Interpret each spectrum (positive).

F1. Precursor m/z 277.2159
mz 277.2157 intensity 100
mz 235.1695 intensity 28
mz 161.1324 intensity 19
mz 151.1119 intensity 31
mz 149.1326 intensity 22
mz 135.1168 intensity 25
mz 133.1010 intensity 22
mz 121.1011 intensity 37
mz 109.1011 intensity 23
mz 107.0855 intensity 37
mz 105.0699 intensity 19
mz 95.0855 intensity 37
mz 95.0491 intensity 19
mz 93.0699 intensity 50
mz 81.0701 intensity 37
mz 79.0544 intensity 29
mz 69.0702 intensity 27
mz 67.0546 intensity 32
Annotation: Composition C18H29O2+; not identified further. RT = 317 s.
Peak assignments: 277.2157 C18H29O2+ (precursor) | 235.1695 C15H23O2+ (C3H6 lost) | 161.1324 C12H17+ | 151.1119 C10H15O+ | 149.1326 C11H17+ | 135.1168 C10H15+ | 133.1010 C10H13+ | 109.1011 C8H13+ | 107.0855 C8H11+ | 105.0699 C8H9+ | 95.0855 C7H11+ | 95.0491 C6H7O+ | 93.0699 C7H9+ | 81.0701 C6H9+ | 79.0544 C6H7+ | 69.0702 C5H9+ | 67.0546 C5H7+

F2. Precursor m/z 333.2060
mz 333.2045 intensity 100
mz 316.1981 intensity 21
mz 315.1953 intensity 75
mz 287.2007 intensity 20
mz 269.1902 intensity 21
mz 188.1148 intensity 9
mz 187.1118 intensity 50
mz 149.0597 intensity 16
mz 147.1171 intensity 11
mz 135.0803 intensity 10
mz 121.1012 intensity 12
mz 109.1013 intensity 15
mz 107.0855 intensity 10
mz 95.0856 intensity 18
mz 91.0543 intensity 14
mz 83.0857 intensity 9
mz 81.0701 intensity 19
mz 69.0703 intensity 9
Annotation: Ion C20H29O4+, likely [M+H]+ of C20H28O4; structure open. RT = 305 s.
Ranked candidates for C20H28O4 [M+H]+: 0.30 CC(C)(O)c1ccc2c(c1)C(O)CC1C(C)(C(=O)O)CCCC21C | 0.10 CC(C)c1ccc2c(c1)C(OO)CC1C(C)(C(=O)O)CCCC21C | 0.04 pinusolidic acid, C=C1CCC2C(C)(C(=O)O)CCCC2(C)C1CCC1=CCOC1=O | 0.04 CC(C)(OO)c1ccc2c(c1)CCC1C(C)(C(=O)O)CCCC21C | 0.52 something else
Peak assignments: 333.2045 C20H29O4+ (precursor) | 315.1953 C20H27O3+ (H2O lost) | 287.2007 C19H27O2+ (CH2O2 lost) | 269.1902 C19H25O+ (CH2O2 + H2O lost) | 187.1118 C13H15O+ | 149.0597 C9H9O2+ | 147.1171 C11H15+ | 135.0803 C9H11O+ | 109.1013 C8H13+ | 107.0855 C8H11+ | 95.0856 C7H11+ | 91.0543 C7H7+ | 83.0857 C6H11+ | 81.0701 C6H9+ | 69.0703 C5H9+

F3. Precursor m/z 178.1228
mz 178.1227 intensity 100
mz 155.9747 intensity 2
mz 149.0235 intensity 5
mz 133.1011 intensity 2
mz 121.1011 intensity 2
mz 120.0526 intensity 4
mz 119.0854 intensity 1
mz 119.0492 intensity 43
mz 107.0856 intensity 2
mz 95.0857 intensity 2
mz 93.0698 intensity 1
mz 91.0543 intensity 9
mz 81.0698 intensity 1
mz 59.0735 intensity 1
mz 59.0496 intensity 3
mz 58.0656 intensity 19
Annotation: Composition C11H16NO+; not identified further. RT = 305 s.
Ranked candidates for C11H16NO [M]+: 0.31 (3-formylphenyl)methyl-trimethylazanium, C[N+](C)(C)Cc1cccc(C=O)c1 | 0.27 (2-formylphenyl)methyl-trimethylazanium, C[N+](C)(C)Cc1ccccc1C=O | 0.16 trimethyl(phenacyl)azanium, C[N+](C)(C)CC(=O)c1ccccc1 | 0.04 (4-formylphenyl)methyl-trimethylazanium, C[N+](C)(C)Cc1ccc(C=O)cc1 | 0.22 something else
Peak assignments: 178.1227 C11H16NO+ (precursor) | 119.0492 C8H7O+ (C3H9N lost) | 95.0857 C7H11+ (C4H5NO lost) | 91.0543 C7H7+ (C4H9NO lost) | 59.0496 C3H7O+ | 58.0656 C3H8N+

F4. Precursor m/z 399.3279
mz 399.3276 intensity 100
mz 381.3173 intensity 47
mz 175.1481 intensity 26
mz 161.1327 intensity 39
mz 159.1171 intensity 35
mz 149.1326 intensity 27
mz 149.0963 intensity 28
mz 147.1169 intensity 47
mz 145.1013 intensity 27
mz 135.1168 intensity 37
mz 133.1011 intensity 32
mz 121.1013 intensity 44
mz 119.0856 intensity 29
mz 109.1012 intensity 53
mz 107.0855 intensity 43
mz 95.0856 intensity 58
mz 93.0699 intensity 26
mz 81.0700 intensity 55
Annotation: Precursor ion composition C27H43O2+; no structure assigned. RT = 303 s.
Peak assignments: 399.3276 C27H43O2+ (precursor) | 381.3173 C27H41O+ (H2O lost) | 175.1481 C13H19+ | 161.1327 C12H17+ | 159.1171 C12H15+ | 149.1326 C11H17+ | 149.0963 C10H13O+ | 147.1169 C11H15+ | 145.1013 C11H13+ | 135.1168 C10H15+ | 133.1011 C10H13+ | 119.0856 C9H11+ | 109.1012 C8H13+ | 107.0855 C8H11+ | 95.0856 C7H11+ | 93.0699 C7H9+ | 81.0700 C6H9+

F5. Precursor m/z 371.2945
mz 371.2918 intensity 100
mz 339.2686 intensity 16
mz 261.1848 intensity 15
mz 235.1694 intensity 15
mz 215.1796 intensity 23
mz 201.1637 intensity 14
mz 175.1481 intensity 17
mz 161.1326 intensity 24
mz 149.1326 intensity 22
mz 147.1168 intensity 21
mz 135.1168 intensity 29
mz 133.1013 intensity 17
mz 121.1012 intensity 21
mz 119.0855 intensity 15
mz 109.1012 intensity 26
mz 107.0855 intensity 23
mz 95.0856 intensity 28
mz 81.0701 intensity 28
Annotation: Composition C25H39O2+; not identified further. Class: Steroids and steroid derivatives. RT = 323 s.
Peak assignments: 371.2918 C25H39O2+ (precursor) | 339.2686 C24H35O+ (CH4O lost) | 261.1848 C17H25O2+ | 235.1694 C15H23O2+ | 215.1796 C16H23+ | 201.1637 C15H21+ | 175.1481 C13H19+ | 161.1326 C12H17+ | 149.1326 C11H17+ | 147.1168 C11H15+ | 135.1168 C10H15+ | 133.1013 C10H13+ | 119.0855 C9H11+ | 109.1012 C8H13+ | 107.0855 C8H11+ | 95.0856 C7H11+ | 81.0701 C6H9+

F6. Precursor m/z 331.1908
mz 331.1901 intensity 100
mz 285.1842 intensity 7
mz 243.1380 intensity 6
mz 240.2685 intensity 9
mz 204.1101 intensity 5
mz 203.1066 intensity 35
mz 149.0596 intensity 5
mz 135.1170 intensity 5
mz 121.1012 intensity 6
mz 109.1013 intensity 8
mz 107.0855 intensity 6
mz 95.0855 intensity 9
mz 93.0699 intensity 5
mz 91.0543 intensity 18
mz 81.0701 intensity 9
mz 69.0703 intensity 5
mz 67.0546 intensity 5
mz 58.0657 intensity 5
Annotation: Composition C20H27O4+; not identified further. RT = 318 s.
Peak assignments: 331.1901 C20H27O4+ (precursor) | 285.1842 C19H25O2+ (CH2O2 lost) | 243.1380 C16H19O2+ (C4H8O2 lost) | 203.1066 C13H15O2+ | 149.0596 C9H9O2+ | 135.1170 C10H15+ | 109.1013 C8H13+ | 107.0855 C8H11+ | 95.0855 C7H11+ | 93.0699 C7H9+ | 91.0543 C7H7+ | 81.0701 C6H9+ | 69.0703 C5H9+ | 67.0546 C5H7+

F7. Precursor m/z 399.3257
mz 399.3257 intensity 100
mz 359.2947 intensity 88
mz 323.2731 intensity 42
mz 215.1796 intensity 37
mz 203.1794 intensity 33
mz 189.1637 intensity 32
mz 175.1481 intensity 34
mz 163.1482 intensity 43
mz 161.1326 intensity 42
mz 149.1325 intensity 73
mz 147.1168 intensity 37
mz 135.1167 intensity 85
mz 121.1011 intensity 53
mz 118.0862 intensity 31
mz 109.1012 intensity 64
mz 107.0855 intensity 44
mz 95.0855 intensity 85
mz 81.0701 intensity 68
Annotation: Composition C27H43O2+; not identified further. Class: Steroids and steroid derivatives. RT = 321 s.
Peak assignments: 399.3257 C27H43O2+ (precursor) | 359.2947 C24H39O2+ (C3H4 lost) | 323.2731 C24H35+ (C3H8O2 lost) | 215.1796 C16H23+ | 203.1794 C15H23+ | 189.1637 C14H21+ | 175.1481 C13H19+ | 163.1482 C12H19+ | 161.1326 C12H17+ | 149.1325 C11H17+ | 147.1168 C11H15+ | 135.1167 C10H15+ | 109.1012 C8H13+ | 107.0855 C8H11+ | 95.0855 C7H11+ | 81.0701 C6H9+

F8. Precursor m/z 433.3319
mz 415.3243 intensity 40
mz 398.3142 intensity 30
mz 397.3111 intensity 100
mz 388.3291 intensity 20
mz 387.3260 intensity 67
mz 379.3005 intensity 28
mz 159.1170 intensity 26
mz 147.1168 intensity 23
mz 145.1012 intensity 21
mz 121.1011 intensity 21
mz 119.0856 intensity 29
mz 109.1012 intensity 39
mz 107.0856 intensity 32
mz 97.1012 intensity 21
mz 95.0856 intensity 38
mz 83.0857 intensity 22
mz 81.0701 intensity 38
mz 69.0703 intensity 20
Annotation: Composition C27H45O4+; not identified further. RT = 312 s.
Ranked candidates for C27H44O4 [M+H]+: 0.05 3beta,7alpha-Dihydroxy-5-cholestenoate, CC(CCCC(C)C1CCC2C3C(O)C=C4CC(O)CCC4(C)C3CCC12C)C(=O)O | 0.03 3beta,4beta-dihydroxycholest-5-en-26-oate, CC(CCCC(C)C1CCC2C3CC=C4C(O)C(O)CCC4(C)C3CCC12C)C(=O)O | 0.03 Calcitetrol, C=C1C(=CC=C2CCCC3(C)C2CCC3C(C)CCC(O)C(C)(C)O)CC(O)CC1O | 0.89 something else
Peak assignments: 397.3111 C27H41O2+ (2 H2O lost) | 387.3260 C26H43O2+ (CH2O2 lost) | 379.3005 C27H39O+ (3 H2O lost) | 159.1170 C12H15+ | 147.1168 C11H15+ | 145.1012 C11H13+ | 119.0856 C9H11+ | 109.1012 C8H13+ | 107.0856 C8H11+ | 97.1012 C7H13+ | 95.0856 C7H11+ | 83.0857 C6H11+ | 81.0701 C6H9+ | 69.0703 C5H9+

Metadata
Organism or sample type: Rattus norvegicus
MS platform: Q Exactive
Material: feces
Dataset: ONR RatStudy
